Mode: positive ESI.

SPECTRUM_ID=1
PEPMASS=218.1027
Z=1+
(84.0446,0.135) [C4H6NO+]
(85.0286,0.121) [C4H5O2+]
(87.0680,0.075)
(88.0758,0.105) [C4H10NO+]
(108.0808,0.069) [C7H10N+]
(126.0915,0.415) [C7H12NO+ (loss of C2H4O4)]
(154.0865,1.000) [C8H12NO2+ (loss of CH2O2 + H2O)]
(172.0970,0.388) [C8H14NO3+ (loss of CH2O2)]
(200.0918,0.108) [C9H14NO4+ (loss of H2O)]
(218.1025,0.203) [C9H16NO5+ precursor]
-> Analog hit: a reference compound | CC(NC(CCC(=O)O)C(=O)O)C(=O)O | [M+H]+ | delta -1.9793 | +CH2 -O. Ion C9H16NO5+, neutral C9H15NO5. The scaffold is a hypothesis. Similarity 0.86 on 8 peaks. RT 105 s.

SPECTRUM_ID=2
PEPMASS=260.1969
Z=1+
(72.0811,0.404) [C4H10N+]
(84.0446,0.265) [C4H6NO+]
(84.0810,0.995) [C5H10N+]
(86.0966,0.881) [C5H12N+]
(101.0710,0.049) [C4H9N2O+]
(129.1024,0.367) [C6H13N2O+]
(130.0501,0.740) [C5H8NO3+]
(130.0864,0.099) [C6H12NO2+]
(143.1181,0.080) [C7H15N2O+]
(144.1021,0.549) [C7H14NO2+]
(147.0766,1.000) [C5H11N2O3+]
(147.1130,0.141) [C6H15N2O2+]
(161.1287,0.487) [C7H17N2O2+ (loss of C5H9NO)]
(243.1344,0.064)
(243.1702,0.055) [C12H23N2O3+ (loss of NH3)]
(260.1971,0.499) [C12H26N3O3+ precursor]
-> C12H26N3O3+; most likely C12H25N3O3 as [M+H]+. No structure assigned. Estimated probability 0.97. RT 105 s.

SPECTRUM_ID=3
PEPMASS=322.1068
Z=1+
(70.0656,0.172) [C4H8N+]
(71.0132,0.125) [C3H3O2+]
(76.0219,1.000) [C2H6NS+]
(83.0494,0.135) [C5H7O+]
(84.0447,0.453) [C4H6NO+]
(85.0286,0.099) [C4H5O2+]
(90.0552,0.439) [C3H8NO2+]
(111.0441,0.057) [C6H7O2+]
(115.0392,0.118) [C5H7O3+]
(116.0167,0.354) [C4H6NOS+]
(117.0183,0.047)
(130.0502,0.227) [C5H8NO3+]
(142.0325,0.122) [C6H8NOS+]
(144.0116,0.375) [C5H6NO2S+]
(157.0500,0.064) [C7H9O4+]
(170.0272,0.043) [C7H8NO2S+]
(171.0656,0.172) [C8H11O4+]
(175.1192,0.067)
(176.0379,0.519) [C6H10NO3S+]
(187.0538,0.050) [C7H11N2O2S+]
(193.0645,0.527) [C6H13N2O3S+]
(215.0485,0.060) [C8H11N2O3S+]
(233.0596,0.253) [C8H13N2O4S+ (loss of C3H7NO2)]
(322.1064,0.050) [C11H20N3O6S+ precursor]
-> C11H20N3O6S+; most likely C11H19N3O6S as [M+H]+. No structure assigned. Likely class: Carboxylic acids and derivatives. Estimated probability 0.99. RT 160 s.
Possible structures for C11H19N3O6S [M+H]+ (probability): COC(=O)CNC(=O)C(CS)NC(=O)CCC(N)C(=O)O, p=44%; none of these, p=56%

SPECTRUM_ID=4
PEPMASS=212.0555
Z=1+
(70.0656,0.084)
(71.0131,0.269) [C3H3O2+]
(73.0288,0.225) [C3H5O2+]
(80.0498,0.145) [C5H6N+]
(81.0338,0.227) [C5H5O+]
(83.0495,0.152) [C5H7O+]
(85.0286,0.327) [C4H5O2+]
(86.0602,0.409)
(87.0443,0.139) [C4H7O2+]
(94.0651,0.119) [C6H8N+]
(95.0494,0.197) [C6H7O+]
(96.0445,0.250) [C5H6NO+]
(97.0286,1.000) [C5H5O2+]
(98.0603,0.421) [C5H8NO+]
(110.0603,0.093) [C6H8NO+]
(110.0964,0.096)
(111.0442,0.359) [C6H7O2+]
(122.0602,0.542) [C7H8NO+ (loss of C2H2O4)]
(124.0393,0.087) [C6H6NO2+ (loss of C3H4O3)]
(124.0762,0.143) [C7H10NO+ (loss of C2O4)]
(127.0390,0.224) [C6H7O3+ (loss of C3H3NO2)]
(136.0760,0.397)
(138.0914,0.275)
(141.0181,0.090) [C6H5O4+ (loss of C3H5NO)]
(148.0758,0.092)
(152.0344,0.267) [C7H6NO3+ (loss of C2H4O2)]
(152.0706,0.359)
(166.0500,0.581) [C8H8NO3+ (loss of CH2O2)]
(166.0866,0.441)
(170.0815,0.088)
(184.0690,0.108)
(184.0972,0.220)
(194.0452,0.289) [C9H8NO4+ (loss of H2O)]
(194.0812,0.575)
(194.1177,0.105)
(212.0560,0.352) [C9H10NO5+ precursor]
-> Composition C9H10NO5+; not identified further. Estimated probability 1.00. RT 98 s.

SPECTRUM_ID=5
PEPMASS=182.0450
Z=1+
(80.0498,0.420) [C5H6N+]
(81.0338,0.095) [C5H5O+]
(97.0286,0.030) [C5H5O2+ (loss of C3H3NO2)]
(98.0603,0.037) [C5H8NO+ (loss of C3O3)]
(108.0446,0.554) [C6H6NO+ (loss of C2H2O3)]
(108.0810,0.027)
(109.0287,0.101) [C6H5O2+ (loss of C2H3NO2)]
(119.0494,0.028)
(122.0603,0.025)
(123.0443,0.034) [C7H7O2+ (loss of CHNO2)]
(136.0396,0.436) [C7H6NO2+ (loss of CH2O2)]
(136.0759,0.199)
(140.0705,0.026)
(154.0502,0.205) [C7H8NO3+ (loss of CO)]
(154.0863,0.046)
(164.0342,0.083) [C8H6NO3+ (loss of H2O)]
(164.0708,0.070)
(182.0452,1.000) [C8H8NO4+ precursor]
-> Composition C8H8NO4+; not identified further. Estimated probability 1.00. RT 167 s.

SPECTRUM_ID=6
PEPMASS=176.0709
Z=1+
(72.0448,0.015) [C3H6NO+]
(81.0337,0.024) [C5H5O+ (loss of C5H5NO)]
(84.0447,0.048) [C4H6NO+ (loss of C6H4O)]
(86.0061,0.023)
(90.0552,0.044)
(97.0286,0.017) [C5H5O2+ (loss of C5H5N)]
(98.0602,0.017)
(103.0544,0.025) [C8H7+ (loss of C2H3NO2)]
(112.0218,0.030)
(116.0711,0.028)
(120.0810,0.015) [C8H10N+ (loss of C2O2)]
(130.0326,0.049)
(130.0654,0.354) [C9H8N+ (loss of CH2O2)]
(131.0496,0.018) [C9H7O+ (loss of CH3NO)]
(134.0601,0.017) [C8H8NO+ (loss of C2H2O)]
(140.0708,0.034)
(148.0760,0.068) [C9H10NO+ (loss of CO)]
(158.0605,0.347) [C10H8NO+ (loss of H2O)]
(158.0798,0.047)
(160.0760,0.081)
(176.0710,1.000) [C10H10NO2+ precursor]
-> Composition C10H10NO2+; not identified further. Estimated probability 1.00. RT 156 s.

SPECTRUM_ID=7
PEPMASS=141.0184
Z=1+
(71.0131,0.036) [C3H3O2+ (loss of C3H2O2)]
(85.0286,0.889) [C4H5O2+ (loss of C2O2)]
(95.0129,0.549) [C5H3O2+ (loss of CH2O2)]
(95.0494,0.195)
(97.0285,0.080) [C5H5O2+ (loss of CO2)]
(98.9843,0.178)
(113.0236,0.072) [C5H5O3+ (loss of CO)]
(113.0599,0.053)
(123.0078,0.067)
(123.0443,0.161)
(141.0184,1.000) [C6H5O4+ precursor]
-> Composition C6H5O4+; not identified further. Estimated probability 1.00. RT 165 s.
Possible structures for C6H4O4 [M+H]+ (probability): 3,5-dihydroxycyclohexa-3,5-diene-1,2-dione, O=C1C=C(O)C=C(O)C1=O, p=18%; Plantarone, O=c1cc2oc(c1)OOC2, p=4%; none of these, p=78%

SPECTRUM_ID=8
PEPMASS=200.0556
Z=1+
(80.0498,0.084) [C5H6N+]
(108.0445,0.129) [C6H6NO+ (loss of C2H4O4)]
(136.0396,0.149) [C7H6NO2+ (loss of CH2O2 + H2O)]
(164.0345,0.074) [C8H6NO3+ (loss of 2 H2O)]
(182.0451,1.000) [C8H8NO4+ (loss of H2O)]
(200.0556,0.135) [C8H10NO5+ precursor]
-> C8H10NO5+; most likely C8H9NO5 as [M+H]+. No structure assigned. Estimated probability 0.97. RT 163 s.
Possible structures for C8H9NO5 [M+H]+ (probability): 3-hydroxy-4,5-bis(hydroxymethyl)pyridine-2-carboxylic acid, O=C(O)c1ncc(CO)c(CO)c1O, p=14%; none of these, p=86%

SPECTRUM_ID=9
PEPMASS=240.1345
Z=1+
(95.0605,1.000) [C5H7N2+]
(112.0870,0.252) [C5H10N3+]
(222.1250,0.171) [C11H16N3O2+ (loss of H2O)]
(240.1357,0.393) [C11H18N3O3+ precursor]
-> C11H18N3O3+; most likely C11H17N3O3 as [M+H]+. No structure assigned. Estimated probability 0.99. RT 133 s.

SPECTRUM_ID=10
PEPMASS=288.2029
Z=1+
(70.0655,0.425) [C4H8N+]
(71.0495,0.024) [C4H7O+]
(72.0812,0.359) [C4H10N+]
(81.0336,0.026) [C5H5O+]
(84.0446,0.029) [C4H6NO+]
(84.0811,0.048) [C5H10N+]
(85.0285,0.032) [C4H5O2+]
(86.0966,0.177) [C5H12N+]
(95.0494,0.035) [C6H7O+]
(97.0286,0.042) [C5H5O2+]
(111.0442,0.034) [C6H7O2+]
(112.0871,0.077) [C5H10N3+]
(115.0868,0.048) [C5H11N2O+]
(116.0707,0.180) [C5H10NO2+]
(128.0709,0.023) [C6H10NO2+]
(130.0864,0.109) [C6H12NO2+]
(130.0974,0.026) [C5H12N3O+]
(141.0186,0.023)
(142.0977,0.119) [C6H12N3O+]
(149.0124,0.027)
(156.1138,0.034) [C7H14N3O+]
(158.0928,0.069) [C6H12N3O2+]
(163.0276,0.030)
(172.1084,0.214) [C7H14N3O2+]
(173.0289,0.026)
(175.1193,0.297) [C6H15N4O2+]
(182.0338,0.032)
(189.0071,0.036)
(191.0392,0.031)
(192.0480,0.039)
(200.0447,0.026)
(227.1029,0.027)
(228.1715,0.026) [C11H22N3O2+ (loss of CH4N2O)]
(229.1542,0.039) [C11H21N2O3+ (loss of CH5N3)]
(271.1763,0.102) [C12H23N4O3+ (loss of NH3)]
(288.2030,1.000) [C12H26N5O3+ precursor]
-> C12H26N5O3+; most likely C12H25N5O3 as [M+H]+. No structure assigned. Estimated probability 0.95. RT 106 s.

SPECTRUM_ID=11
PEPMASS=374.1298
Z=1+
(81.0337,0.553) [C5H5O+]
(85.0286,0.153) [C4H5O2+]
(95.0128,0.141) [C5H3O2+]
(97.0286,0.068) [C5H5O2+]
(109.0286,1.000) [C6H5O2+]
(127.0391,0.156) [C6H7O3+]
(141.0184,0.645) [C6H5O4+]
(145.0494,0.077) [C6H9O4+]
(159.0293,0.044) [C6H7O5+]
(163.0602,0.227) [C6H11O5+]
(181.0709,0.850) [C6H13O6+]
-> C12H24NO12+; most likely C12H20O12 as [M+NH4]+. No structure assigned. Estimated probability 0.99. RT 100 s.

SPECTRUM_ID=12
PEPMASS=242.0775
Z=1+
(95.0605,0.047) [C5H7N2+]
(110.0714,1.000) [C5H8N3+]
(152.0821,0.227) [C7H10N3O+ (loss of C2H2O4)]
(156.0771,0.279) [C6H10N3O2+ (loss of C3H2O3)]
(180.0770,0.040) [C8H10N3O2+ (loss of CH2O3)]
(198.0875,0.061) [C8H12N3O3+ (loss of CO2)]
(224.0670,0.093) [C9H10N3O4+ (loss of H2O)]
(242.0784,0.063) [C9H12N3O5+ precursor]
-> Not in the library, but it fragments like N-Acetylhistidine (CC(=O)NC(Cc1cnc[nH]1)C(=O)O) offset by +43.9898 = +CO2. Formula C9H11N3O5, [M+H]+. Suggests a carboxyl group added. Treat the relationship as a lead only. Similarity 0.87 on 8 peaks. RT 89 s.

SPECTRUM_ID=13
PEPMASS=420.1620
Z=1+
(86.0603,0.115) [C4H8NO+]
(114.0552,0.453) [C5H8NO2+]
(182.0454,0.055) [C8H8NO4+]
(185.0924,0.123) [C8H13N2O3+]
(186.0765,0.048) [C8H12NO4+]
(200.0557,0.088) [C8H10NO5+]
(201.0876,0.046) [C8H13N2O4+]
(203.1030,0.042) [C8H15N2O4+]
(218.0666,0.079) [C8H12NO6+]
(241.0822,0.091) [C10H13N2O5+]
(257.1133,0.094) [C11H17N2O5+]
(284.1247,0.044) [C12H18N3O5+]
(286.1398,0.061) [C12H20N3O5+]
(301.1030,1.000) [C12H17N2O7+]
(402.1516,0.697) [C16H24N3O9+ (loss of H2O)]
(420.1624,0.045) [C16H26N3O10+ precursor]
-> C16H26N3O10+; most likely C16H25N3O10 as [M+H]+. No structure assigned. Likely class: Carboxylic acids and derivatives. Estimated probability 0.95. RT 159 s.

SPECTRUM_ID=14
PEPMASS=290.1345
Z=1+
(84.0446,0.753) [C4H6NO+]
(101.0711,0.058) [C4H9N2O+]
(116.0707,0.068) [C5H10NO2+]
(130.0500,0.052) [C5H8NO3+]
(144.0657,1.000) [C6H10NO3+]
(161.0923,0.454) [C6H13N2O3+]
-> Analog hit: Glu-Gln | NC(=O)CCC(NC(=O)C(N)CCC(=O)O)C(=O)O | [M+H]+ | delta +14.0157 | +CH2. Likely C11H19N3O6, observed as [M+H]+. Likely change: one more CH2 (methylated form or homolog). RT 105 s.

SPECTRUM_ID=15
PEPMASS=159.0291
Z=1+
(71.0132,0.071) [C3H3O2+ (loss of C3H4O3)]
(73.0288,0.062) [C3H5O2+ (loss of C3H2O3)]
(75.0444,0.040) [C3H7O2+ (loss of C3O3)]
(84.0447,0.093)
(85.0287,0.495) [C4H5O2+ (loss of C2H2O3)]
(87.0079,0.233) [C3H3O3+ (loss of C3H4O2)]
(97.0285,0.050) [C5H5O2+ (loss of CH2O3)]
(98.9756,0.052)
(99.0079,0.046) [C4H3O3+ (loss of C2H4O2)]
(113.0235,0.228) [C5H5O3+ (loss of CH2O2)]
(116.0345,0.042)
(116.9862,0.062)
(134.9967,0.058)
(141.0185,1.000) [C6H5O4+ (loss of H2O)]
(159.0293,0.154) [C6H7O5+ precursor]
-> Composition C6H7O5+; not identified further. Estimated probability 1.00. RT 166 s.

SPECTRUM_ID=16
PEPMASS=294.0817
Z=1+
(84.0447,1.000) [C4H6NO+]
(85.0287,0.305) [C4H5O2+]
(86.0967,0.159) [C5H12N+]
(88.0395,0.092) [C3H6NO2+]
(96.0445,0.191) [C5H6NO+]
(97.0286,0.124) [C5H5O2+]
(98.0602,0.171) [C5H8NO+]
(102.0551,0.176) [C4H8NO2+]
(114.0552,0.256) [C5H8NO2+]
(120.0810,0.206) [C8H10N+]
(126.0552,0.332) [C6H8NO2+]
(130.0501,0.607) [C5H8NO3+]
(132.1022,0.098) [C6H14NO2+]
(138.0552,0.194) [C7H8NO2+]
(142.0502,0.371) [C6H8NO3+]
(144.0658,0.084) [C6H10NO3+]
(146.0274,0.077)
(147.0768,0.086)
(148.0607,0.231) [C5H10NO4+]
(164.0559,0.080) [C5H10NO5+]
(164.1073,0.111)
(166.0503,0.133) [C8H8NO3+]
(184.0609,0.224) [C8H10NO4+]
(190.0714,0.108) [C7H12NO5+]
(194.0451,0.327) [C9H8NO4+]
(202.0714,0.098) [C8H12NO5+ (loss of C2H4O4)]
(210.1128,0.226)
(212.0558,0.196) [C9H10NO5+ (loss of CH6O4)]
(230.0664,0.296) [C9H12NO6+ (loss of CH2O2 + H2O)]
(230.1392,0.281)
(240.0512,0.116) [C10H10NO6+ (loss of 3 H2O)]
(248.0769,0.604) [C9H14NO7+ (loss of CH2O2)]
(258.0617,0.113) [C10H12NO7+ (loss of 2 H2O)]
(258.1339,0.288)
(276.1443,0.407)
(294.0826,0.562) [C10H16NO9+ precursor]
-> Best formula C10H15NO9 as [M+H]+; not identified further. RT 160 s.

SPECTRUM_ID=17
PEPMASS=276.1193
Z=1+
(84.0446,0.775) [C4H6NO+]
(101.0711,0.097) [C4H9N2O+]
(102.0551,0.071) [C4H8NO2+]
(130.0501,1.000) [C5H8NO3+]
(147.0766,0.494) [C5H11N2O3+]
(168.0658,0.053) [C8H10NO3+]
(172.0608,0.043) [C7H10NO4+]
(176.0345,0.076) [C9H6NO3+]
(194.0451,0.065) [C9H8NO4+ (loss of CH10N2O2)]
(240.0506,0.073)
(258.0609,0.265)
(276.1180,0.066) [C10H18N3O6+ precursor]
-> Composition C10H18N3O6+; not identified further. Likely class: Carboxylic acids and derivatives. Estimated probability 1.00. RT 102 s.

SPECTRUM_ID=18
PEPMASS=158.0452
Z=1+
(72.0448,0.750) [C3H6NO+ (loss of C3H2O3)]
(73.0288,0.099) [C3H5O2+ (loss of C3H3NO2)]
(84.0447,0.870) [C4H6NO+ (loss of C2H2O3)]
(84.0808,0.044)
(85.0286,0.053) [C4H5O2+ (loss of C2H3NO2)]
(86.0239,0.234) [C3H4NO2+ (loss of C3H4O2)]
(87.0078,0.077) [C3H3O3+ (loss of C3H5NO)]
(98.0238,0.050) [C4H4NO2+ (loss of C2H4O2)]
(98.0603,0.099)
(104.0344,1.000) [C3H6NO3+ (loss of C3H2O)]
(112.0396,0.047) [C5H6NO2+ (loss of CH2O2)]
(112.0759,0.259)
(114.0552,0.068) [C5H8NO2+ (loss of CO2)]
(116.0345,0.818) [C4H6NO3+ (loss of C2H2O)]
(116.0708,0.105)
(130.0503,0.052) [C5H8NO3+ (loss of CO)]
(130.0653,0.135)
(140.0345,0.374) [C6H6NO3+ (loss of H2O)]
(140.0707,0.078)
(140.1072,0.049)
(141.0184,0.063) [C6H5O4+ (loss of NH3)]
(158.0454,0.204) [C6H8NO4+ precursor]
-> Composition C6H8NO4+; not identified further. Estimated probability 0.98. RT 166 s.
Possible structures for C6H9NO5 [M+H-H2O]+ (probability): 3-(2-carboxyethylamino)-3-oxopropanoic acid, O=C(O)CCNC(=O)CC(=O)O (in silico), p=13%; none of these, p=87%

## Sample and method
Organism: Solanum lycopersicum
MS platform: Q Exactive
Preparation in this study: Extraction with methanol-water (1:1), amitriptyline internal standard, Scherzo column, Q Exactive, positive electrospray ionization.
Sample: extract: methanol-water (1:1); method: Scherzo column, positive ESI, Q Exactive; material: Mesocarp
Project: Tomato Endophyte Positive Mode
